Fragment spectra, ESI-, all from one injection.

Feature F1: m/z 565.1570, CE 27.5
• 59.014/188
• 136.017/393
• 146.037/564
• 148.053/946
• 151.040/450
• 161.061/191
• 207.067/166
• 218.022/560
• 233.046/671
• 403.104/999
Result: Ion C26H29O14-, likely [M-H]- of C26H30O14; structure open.
Annotated peaks: m/z 59.014 C2H3O2-; m/z 136.017 C7H4O3-•; m/z 146.037 C9H6O2-•; m/z 148.053 C9H8O2-•; m/z 151.040 C8H7O3-; m/z 161.061 C10H9O2-; m/z 207.067 C11H11O4-; m/z 218.022 C11H6O5-•; m/z 233.046 C12H9O5-; m/z 403.104 C20H19O9-

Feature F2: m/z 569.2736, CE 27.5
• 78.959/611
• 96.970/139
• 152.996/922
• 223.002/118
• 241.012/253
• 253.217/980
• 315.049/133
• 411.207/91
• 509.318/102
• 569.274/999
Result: Level 3: LPI 16:1 | C25H47O12P | [M-H]-.
Annotated peaks: m/z 78.959 O3P-; m/z 96.970 H2O4P-; m/z 152.996 C3H6O5P-; m/z 223.002 C6H8O7P-; m/z 241.012 C6H10O8P-; m/z 253.217 C16H29O2-; m/z 315.049 C9H16O10P-; m/z 569.274 C25H46O12P- precursor

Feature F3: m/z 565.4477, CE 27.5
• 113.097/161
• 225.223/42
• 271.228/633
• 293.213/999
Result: Best ion formula, uncertain: C34H61O6-.
Annotated peaks: m/z 113.097 C7H13O-; m/z 225.223 C15H29O-; m/z 271.228 C16H31O3-; m/z 293.213 C18H29O3-

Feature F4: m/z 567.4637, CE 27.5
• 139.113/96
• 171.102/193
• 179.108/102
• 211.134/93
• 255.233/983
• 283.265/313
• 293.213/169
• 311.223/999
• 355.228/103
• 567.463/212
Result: Ion formula C34H63O6-; adduct and structure open. Likely class: Fatty Acyls.
Annotated peaks: m/z 139.113 C9H15O-; m/z 171.102 C9H15O3-; m/z 179.108 C11H15O2-; m/z 211.134 C12H19O3-; m/z 255.233 C16H31O2-; m/z 283.265 C18H35O2-; m/z 311.223 C18H31O4-; m/z 567.463 C34H63O6- precursor

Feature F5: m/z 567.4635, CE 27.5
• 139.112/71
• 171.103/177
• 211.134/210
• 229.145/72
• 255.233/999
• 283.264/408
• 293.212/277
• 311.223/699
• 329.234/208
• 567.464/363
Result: Ion C34H63O6-, likely [M-H]- of C34H64O6; structure open. Likely class: Fatty Acyls.
Annotated peaks: m/z 139.112 C9H15O-; m/z 171.103 C9H15O3-; m/z 211.134 C12H19O3-; m/z 229.145 C12H21O4-; m/z 255.233 C16H31O2-; m/z 283.264 C18H35O2-; m/z 293.212 C18H29O3-; m/z 311.223 C18H31O4-; m/z 329.234 C18H33O5-; m/z 567.464 C34H63O6- precursor

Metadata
Study organism: Zea mays
Instrument: Q Exactive
Title: Reference metabolome of Zea mays, several tissues, redundant spectra removed
